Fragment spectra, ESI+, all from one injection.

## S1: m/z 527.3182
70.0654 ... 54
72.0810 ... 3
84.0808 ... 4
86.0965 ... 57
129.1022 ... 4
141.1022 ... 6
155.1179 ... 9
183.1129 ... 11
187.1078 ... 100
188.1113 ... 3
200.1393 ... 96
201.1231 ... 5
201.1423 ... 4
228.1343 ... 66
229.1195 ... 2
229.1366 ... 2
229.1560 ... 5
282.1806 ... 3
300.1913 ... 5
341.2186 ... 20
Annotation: C24H43N6O7+; most likely C24H42N6O7 as [M+H]+. No structure assigned. Likely class: Polypeptides. RT = 165 s.
Assigned peaks: m/z 341.2186 C16H29N4O4+; m/z 300.1913 C14H26N3O4+; m/z 228.1343 C10H18N3O3+; m/z 201.1231 C9H17N2O3+; m/z 200.1393 C9H18N3O2+; m/z 187.1078 C8H15N2O3+; m/z 183.1129 C9H15N2O2+; m/z 155.1179 C8H15N2O+; m/z 141.1022 C7H13N2O+; m/z 86.0965 C5H12N+; m/z 70.0654 C4H8N+

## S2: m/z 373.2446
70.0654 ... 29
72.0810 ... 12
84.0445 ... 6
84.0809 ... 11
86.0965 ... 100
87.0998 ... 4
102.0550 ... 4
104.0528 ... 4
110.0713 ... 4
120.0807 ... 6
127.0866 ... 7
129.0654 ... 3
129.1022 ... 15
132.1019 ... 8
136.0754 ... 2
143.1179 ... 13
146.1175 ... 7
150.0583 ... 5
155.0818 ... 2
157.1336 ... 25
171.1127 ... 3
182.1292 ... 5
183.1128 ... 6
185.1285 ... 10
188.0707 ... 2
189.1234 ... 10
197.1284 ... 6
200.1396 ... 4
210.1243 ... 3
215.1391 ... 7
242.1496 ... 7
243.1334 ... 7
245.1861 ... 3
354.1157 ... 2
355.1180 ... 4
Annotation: C17H33N4O5+; most likely C17H32N4O5 as [M+H]+. No structure assigned. Likely class: Polypeptides. RT = 167 s.
Assigned peaks: m/z 243.1334 C11H19N2O4+; m/z 242.1496 C11H20N3O3+; m/z 215.1391 C10H19N2O3+; m/z 197.1284 C10H17N2O2+; m/z 189.1234 C8H17N2O3+; m/z 185.1285 C9H17N2O2+; m/z 183.1128 C9H15N2O2+; m/z 182.1292 C9H16N3O+; m/z 157.1336 C8H17N2O+; m/z 146.1175 C7H16NO2+; m/z 143.1179 C7H15N2O+; m/z 132.1019 C6H14NO2+; m/z 129.1022 C6H13N2O+; m/z 127.0866 C6H11N2O+; m/z 120.0807 C8H10N+; m/z 110.0713 C5H8N3+; m/z 86.0965 C5H12N+; m/z 84.0809 C5H10N+; m/z 84.0445 C4H6NO+; m/z 72.0810 C4H10N+; m/z 70.0654 C4H8N+

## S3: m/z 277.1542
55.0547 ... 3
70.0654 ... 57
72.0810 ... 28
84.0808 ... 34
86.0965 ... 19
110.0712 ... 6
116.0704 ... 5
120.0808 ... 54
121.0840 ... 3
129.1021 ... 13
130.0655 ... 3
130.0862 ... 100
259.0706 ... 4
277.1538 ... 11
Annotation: C15H21N2O3+; most likely C15H20N2O3 as [M+H]+. No structure assigned. Likely class: Carboxylic acids and derivatives. RT = 166 s.
Assigned peaks: m/z 277.1538 C15H21N2O3+ precursor; m/z 130.0862 C6H12NO2+; m/z 129.1021 C6H13N2O+; m/z 120.0808 C8H10N+; m/z 116.0704 C5H10NO2+; m/z 86.0965 C5H12N+; m/z 84.0808 C5H10N+; m/z 72.0810 C4H10N+; m/z 70.0654 C4H8N+
Structure candidates for C15H20N2O3 [M+H]+, most likely first: COC(=O)C1CCCN1C(=O)C(N)Cc1ccccc1 (in silico), p=0.14; other, p=0.86

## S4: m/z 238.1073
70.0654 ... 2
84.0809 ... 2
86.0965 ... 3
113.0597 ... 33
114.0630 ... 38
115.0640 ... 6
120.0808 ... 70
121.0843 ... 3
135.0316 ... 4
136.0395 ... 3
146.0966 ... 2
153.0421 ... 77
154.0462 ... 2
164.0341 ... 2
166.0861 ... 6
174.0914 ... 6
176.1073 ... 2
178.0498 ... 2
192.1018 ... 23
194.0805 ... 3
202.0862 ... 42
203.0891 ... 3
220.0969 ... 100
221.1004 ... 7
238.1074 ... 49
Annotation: C12H16NO4+; most likely C12H15NO4 as [M+H]+. No structure assigned. RT = 167 s.
Assigned peaks: m/z 238.1074 C12H16NO4+ precursor; m/z 220.0969 C12H14NO3+ loss of H2O; m/z 202.0862 C12H12NO2+ loss of 2 H2O; m/z 192.1018 C11H14NO2+ loss of CH2O2; m/z 174.0914 C11H12NO+ loss of CH2O2 + H2O; m/z 166.0861 C9H12NO2+ loss of C3H4O2; m/z 153.0421 C7H7NO3+•; m/z 120.0808 C8H10N+; m/z 113.0597 C6H9O2+

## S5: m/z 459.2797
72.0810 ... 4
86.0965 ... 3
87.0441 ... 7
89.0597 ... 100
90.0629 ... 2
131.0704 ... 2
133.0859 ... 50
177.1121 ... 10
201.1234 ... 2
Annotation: [M+H]+ of C20H42O11: decaethylene glycol, OCCOCCOCCOCCOCCOCCOCCOCCOCCOCCO. Likely class: Organooxygen compounds. RT = 165 s.
Assigned peaks: m/z 177.1121 C8H17O4+; m/z 133.0859 C6H13O3+; m/z 89.0597 C4H9O2+; m/z 87.0441 C4H7O2+
Structure candidates for C20H42O11 [M+H]+, most likely first: decaethylene glycol, OCCOCCOCCOCCOCCOCCOCCOCCOCCOCCO, p=0.91; other, p=0.09

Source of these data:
Source: Homo sapiens
Acquired on: Q Exactive
Preparation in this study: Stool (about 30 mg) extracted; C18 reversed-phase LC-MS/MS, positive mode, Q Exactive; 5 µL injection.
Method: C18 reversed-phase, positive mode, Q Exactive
Clinical group: inflammatory bowel disease
Material: feces
Dataset: SEED - Hyperbaric
Tags: stool
MassIVE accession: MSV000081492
